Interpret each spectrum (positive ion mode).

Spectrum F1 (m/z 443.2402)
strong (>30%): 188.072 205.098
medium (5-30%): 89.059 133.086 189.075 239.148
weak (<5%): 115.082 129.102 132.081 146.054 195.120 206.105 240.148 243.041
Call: No annotation. Elutes at 7.3 min.

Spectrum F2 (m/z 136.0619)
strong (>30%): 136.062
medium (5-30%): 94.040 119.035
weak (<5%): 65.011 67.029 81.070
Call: Fragment formulas: 119.035 C5H3N4+, 94.040 C4H4N3+. Composition C5H6N5+; not identified further. Likely class: Imidazopyrimidines. Elutes at 7.3 min.

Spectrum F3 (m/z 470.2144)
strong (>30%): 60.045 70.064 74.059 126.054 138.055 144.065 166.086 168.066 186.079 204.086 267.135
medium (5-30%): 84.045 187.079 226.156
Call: Fragments: 267.135 C13H19N2O4+, 204.086 C8H14NO5+, 144.065 C6H10NO3+, 126.054 C6H8NO2+, 74.059 C3H8NO+, 60.045 C2H6NO+. Likely formula C21H31N3O9 ([M+H]+, ion C21H32N3O9+). Likely class: Carboxylic acids and derivatives. Elutes at 7.4 min.
Possible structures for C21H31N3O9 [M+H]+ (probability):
  22% CC(=O)NC1C(OC(C)C(N)C(=O)NC(Cc2ccccc2)C(=O)O)OC(CO)C(O)C1O (in silico)
  78% not listed

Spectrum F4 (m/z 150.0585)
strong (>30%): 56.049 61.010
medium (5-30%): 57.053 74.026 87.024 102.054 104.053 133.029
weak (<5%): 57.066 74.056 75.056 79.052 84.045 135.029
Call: Peaks explained: 104.053 C4H10NS+, 102.054 C4H8NO2+, 84.045 C4H6NO+, 61.010 C2H5S+, 56.049 C3H6N+. Methionine, C5H11NO2S, [M+H]+, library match (level 2). SMILES CSCCC(N)C(=O)O. Belongs to Carboxylic acids and derivatives. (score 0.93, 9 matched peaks). Elutes at 7.5 min.

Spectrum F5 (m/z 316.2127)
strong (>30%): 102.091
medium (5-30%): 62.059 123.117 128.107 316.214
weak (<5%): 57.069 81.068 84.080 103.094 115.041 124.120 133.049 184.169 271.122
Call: Likely formula C16H29NO5 ([M+H]+, ion C16H30NO5+). Likely class: Fatty Acyls. Elutes at 8.2 min.
Possible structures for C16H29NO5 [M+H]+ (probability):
  11% COC(=O)CCC(=O)OCCN1C(C)(C)CC(O)CC1(C)C
  3% CC1(C)CC(OC(=O)CCCC(=O)O)CC(C)(C)N1CCO (in silico)
  3% COC(=O)CCC(=O)OC1CC(C)(C)N(CCO)C(C)(C)C1 (in silico)
  83% not listed

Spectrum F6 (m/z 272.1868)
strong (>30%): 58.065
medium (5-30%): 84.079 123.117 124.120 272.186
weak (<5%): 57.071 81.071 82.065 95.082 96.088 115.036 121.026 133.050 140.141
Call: Assigned ions: 123.117 C9H15+, 58.065 C3H8N+. Likely formula C14H25NO4 ([M+H]+, ion C14H26NO4+). Likely class: Fatty Acyls. Elutes at 8.4 min.
Possible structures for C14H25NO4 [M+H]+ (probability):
  25% COC(=O)CCC(=O)OC1CC(C)(C)NC(C)(C)C1
  23% CC1(C)CC(OC(=O)CCCC(=O)O)CC(C)(C)N1
  4% CC(CC(=O)OC1CC(C)(C)NC(C)(C)C1)C(=O)O
  48% not listed

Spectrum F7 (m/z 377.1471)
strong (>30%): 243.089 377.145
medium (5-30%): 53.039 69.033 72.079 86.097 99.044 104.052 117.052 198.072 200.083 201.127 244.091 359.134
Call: Tentative: Riboflavin (C17H20N4O6, [M+H]+), Cc1cc2nc3c(=O)[nH]c(=O)nc-3n(CC(O)C(O)C(O)CO)c2cc1C, or a close isomer. Compound class: Organoheterocyclic compounds > Pteridines and derivatives. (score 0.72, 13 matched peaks). Elutes at 8.5 min.

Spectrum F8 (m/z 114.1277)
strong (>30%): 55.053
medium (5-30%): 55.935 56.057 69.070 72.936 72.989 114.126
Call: Peaks explained: 69.070 C5H9+, 55.053 C4H7+. Composition C7H16N+; not identified further. Elutes at 8.5 min.

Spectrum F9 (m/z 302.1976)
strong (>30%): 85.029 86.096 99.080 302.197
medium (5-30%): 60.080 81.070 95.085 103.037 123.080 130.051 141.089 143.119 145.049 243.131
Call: Main product ions: 99.080 C6H11O+, 86.096 C5H12N+, 85.029 C4H5O2+. acylcarnitine; CAR 8:1;O; C15H27NO5; [M+H]+. Elutes at 9.0 min.

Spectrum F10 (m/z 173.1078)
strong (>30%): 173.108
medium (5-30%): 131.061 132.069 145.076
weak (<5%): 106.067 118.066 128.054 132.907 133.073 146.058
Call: Composition C11H13N2+; not identified further. Elutes at 9.1 min.

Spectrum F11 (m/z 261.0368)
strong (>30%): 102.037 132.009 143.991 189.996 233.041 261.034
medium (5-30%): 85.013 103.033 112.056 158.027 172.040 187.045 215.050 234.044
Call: No confident match or formula. Elutes at 9.1 min.

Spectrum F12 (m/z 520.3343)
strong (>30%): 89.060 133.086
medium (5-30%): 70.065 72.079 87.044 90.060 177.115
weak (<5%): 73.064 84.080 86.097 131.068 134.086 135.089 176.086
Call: Fragments: 133.086 C6H13O3+, 89.060 C4H9O2+, 87.044 C4H7O2+. Composition C22H50NO12+; not identified further. Likely class: Organooxygen compounds. Elutes at 9.2 min.

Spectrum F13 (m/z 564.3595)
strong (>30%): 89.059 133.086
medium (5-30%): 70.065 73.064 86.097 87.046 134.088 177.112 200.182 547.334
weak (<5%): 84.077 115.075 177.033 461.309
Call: Composition C24H54NO13+; not identified further. Likely class: Organooxygen compounds. Elutes at 9.4 min.

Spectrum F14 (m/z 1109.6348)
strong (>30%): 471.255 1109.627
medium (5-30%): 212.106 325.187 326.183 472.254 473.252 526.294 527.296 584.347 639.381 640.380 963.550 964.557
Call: Not annotated. Elutes at 9.5 min.

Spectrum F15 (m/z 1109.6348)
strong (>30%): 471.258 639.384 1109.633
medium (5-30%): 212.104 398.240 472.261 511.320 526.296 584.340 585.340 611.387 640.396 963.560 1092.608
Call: Unknown. Elutes at 9.5 min.

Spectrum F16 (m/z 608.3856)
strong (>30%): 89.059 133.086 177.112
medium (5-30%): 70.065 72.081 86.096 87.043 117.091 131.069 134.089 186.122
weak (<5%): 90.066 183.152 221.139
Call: Composition C26H58NO14+; not identified further. Likely class: Organooxygen compounds. Elutes at 9.6 min.

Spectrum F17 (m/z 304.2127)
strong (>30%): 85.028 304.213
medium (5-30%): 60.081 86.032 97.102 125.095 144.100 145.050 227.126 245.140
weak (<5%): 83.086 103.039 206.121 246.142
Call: Fragments: 245.140 C12H21O5+, 227.126 C12H19O4+, 145.050 C6H9O4+, 125.095 C8H13O+, 85.028 C4H5O2+, 60.081 C3H10N+. [M+H]+ of CAR 8:0;O, C15H29NO5 (rule-based lipid annotation). Only the carbons, unsaturation and extra oxygens of the chain are known. Elutes at 9.7 min.

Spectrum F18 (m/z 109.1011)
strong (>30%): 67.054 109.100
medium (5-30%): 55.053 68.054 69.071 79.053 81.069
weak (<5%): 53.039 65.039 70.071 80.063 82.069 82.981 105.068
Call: Assigned ions: 81.069 C6H9+, 69.071 C5H9+, 67.054 C5H7+. Composition C8H13+; not identified further. Elutes at 9.9 min.

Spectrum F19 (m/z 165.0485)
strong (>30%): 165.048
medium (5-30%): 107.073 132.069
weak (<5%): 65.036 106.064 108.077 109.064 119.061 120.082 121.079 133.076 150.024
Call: Main product ions: 133.076 C8H9N2+, 119.061 C7H7N2+, 106.064 C7H8N+. Likely formula C8H8N2S ([M+H]+, ion C8H9N2S+). Likely class: Benzimidazoles. Elutes at 10.1 min.
Possible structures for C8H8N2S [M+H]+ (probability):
  17% 5-methyl-1,3-dihydrobenzimidazole-2-thione, Cc1ccc2[nH]c(=S)[nH]c2c1
  9% 4-methyl-1,3-dihydrobenzimidazole-2-thione, Cc1cccc2[nH]c(=S)[nH]c12
  6% 1-Methyl-1,3-dihydro-2H-benzimidazole-2-thione, Cn1c(=S)[nH]c2ccccc21
  3% 3-methyl-1H-pyrazolo[1,5-a]pyridine-2-thione, Cc1c(=S)[nH]n2ccccc12
  65% not listed

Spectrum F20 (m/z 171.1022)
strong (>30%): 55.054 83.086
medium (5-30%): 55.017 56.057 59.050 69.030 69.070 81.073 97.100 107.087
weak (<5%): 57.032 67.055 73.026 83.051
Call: Main product ions: 107.087 C8H11+, 97.100 C7H13+, 83.086 C6H11+, 69.070 C5H9+, 55.054 C4H7+, 55.017 C3H3O+. Composition C9H15O3+; not identified further. Likely class: Lactones. Elutes at 10.6 min.

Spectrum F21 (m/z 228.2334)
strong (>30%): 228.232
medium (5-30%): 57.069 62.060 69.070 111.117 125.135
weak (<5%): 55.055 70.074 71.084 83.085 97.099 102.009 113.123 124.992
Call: Likely formula C14H29NO ([M+H]+, ion C14H30NO+). Elutes at 10.8 min.

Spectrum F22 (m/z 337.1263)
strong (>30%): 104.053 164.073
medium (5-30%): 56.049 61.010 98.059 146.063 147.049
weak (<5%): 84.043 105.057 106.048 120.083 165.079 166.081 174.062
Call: Fragment formulas: 164.073 C6H14NO2S+, 104.053 C4H10NS+, 56.049 C3H6N+. Likely formula C13H24N2O4S2 ([M+H]+, ion C13H25N2O4S2+). Likely class: Carboxylic acids and derivatives. Elutes at 10.9 min.
Possible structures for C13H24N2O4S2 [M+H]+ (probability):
  20% COC(=O)C(CCSC)NC(=O)C(CCSC)NC(C)=O (in silico)
  80% not listed

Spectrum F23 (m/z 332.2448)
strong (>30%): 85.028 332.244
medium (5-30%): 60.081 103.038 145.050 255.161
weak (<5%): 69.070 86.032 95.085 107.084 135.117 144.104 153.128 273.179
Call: [M+H]+ of CAR 10:0;O, C17H33NO5 (rule-based lipid annotation). Only the carbons, unsaturation and extra oxygens of the chain are known. Elutes at 11.8 min.

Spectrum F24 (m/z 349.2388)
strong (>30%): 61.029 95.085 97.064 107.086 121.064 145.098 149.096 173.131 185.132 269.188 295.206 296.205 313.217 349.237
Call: Likely formula C21H32O4 ([M+H]+, ion C21H33O4+). Likely class: Steroids and steroid derivatives. Elutes at 12.2 min.
Possible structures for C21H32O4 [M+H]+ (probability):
  45% 20beta-dihydrocorticosterone, CC12CCC(=O)C=C1CCC1C2C(O)CC2(C)C(C(O)CO)CCC12
  10% CC(O)C1(O)CCC2C3CCC4=CC(=O)CCC4(C)C3C(O)CC21C
  5% CC(O)C1(O)CCC2C3CC(O)C4=CC(=O)CCC4(C)C3CCC21C
  40% not listed

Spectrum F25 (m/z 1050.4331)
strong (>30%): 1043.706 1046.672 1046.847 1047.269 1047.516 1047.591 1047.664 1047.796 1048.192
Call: No annotation. Elutes at 12.7 min.

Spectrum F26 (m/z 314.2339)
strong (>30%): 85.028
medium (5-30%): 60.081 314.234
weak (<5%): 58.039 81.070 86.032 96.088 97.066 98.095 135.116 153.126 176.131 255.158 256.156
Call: Level 3: CAR 10:1 | C17H31NO4 | [M+H]+. Double-bond position and branching are not determined. Elutes at 12.8 min.

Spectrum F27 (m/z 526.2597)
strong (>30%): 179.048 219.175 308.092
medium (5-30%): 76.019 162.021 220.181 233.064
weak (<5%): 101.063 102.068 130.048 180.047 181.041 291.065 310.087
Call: Fragments: 219.175 C15H23O+, 162.021 C5H8NO3S+. Likely formula C25H39N3O7S ([M+H]+, ion C25H40N3O7S+). Likely class: Carboxylic acids and derivatives. Elutes at 12.9 min.
Possible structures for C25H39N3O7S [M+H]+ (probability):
  30% CC(C)(C)c1cc(CSCC(NC(=O)CCC(N)C(=O)O)C(=O)NCC(=O)O)cc(C(C)(C)C)c1O
  70% not listed

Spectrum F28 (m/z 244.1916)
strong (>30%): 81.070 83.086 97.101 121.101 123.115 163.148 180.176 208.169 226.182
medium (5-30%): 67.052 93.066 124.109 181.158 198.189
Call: Main product ions: 208.169 C13H22NO+, 180.176 C12H22N+, 163.148 C12H19+, 121.101 C9H13+, 83.086 C6H11+, 81.070 C6H9+. Likely formula C13H25NO3 ([M+H]+, ion C13H26NO3+). Likely class: Fatty Acyls. Elutes at 13.1 min.
Possible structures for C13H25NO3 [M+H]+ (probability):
  21% 13-amino-13-oxotridecanoic acid, NC(=O)CCCCCCCCCCCC(=O)O (in silico)
  79% not listed

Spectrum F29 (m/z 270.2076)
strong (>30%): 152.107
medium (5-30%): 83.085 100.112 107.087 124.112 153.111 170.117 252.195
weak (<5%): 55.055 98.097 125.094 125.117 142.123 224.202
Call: Fragments: 252.195 C15H26NO2+, 152.107 C9H14NO+, 124.112 C8H14N+, 100.112 C6H14N+. Likely formula C15H27NO3 ([M+H]+, ion C15H28NO3+). Likely class: Fatty Acyls. Elutes at 13.2 min.

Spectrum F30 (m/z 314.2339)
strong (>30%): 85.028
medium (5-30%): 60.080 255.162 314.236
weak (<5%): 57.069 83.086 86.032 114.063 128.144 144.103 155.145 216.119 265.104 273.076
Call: Fragments: 85.028 C4H5O2+, 60.080 C3H10N+. acylcarnitine; CAR 10:1; C17H31NO4; [M+H]+. Elutes at 13.3 min.

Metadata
Acquired on: 6545 Q-TOF LC/MS
Sample metadata: run type: pooled QC
Dataset: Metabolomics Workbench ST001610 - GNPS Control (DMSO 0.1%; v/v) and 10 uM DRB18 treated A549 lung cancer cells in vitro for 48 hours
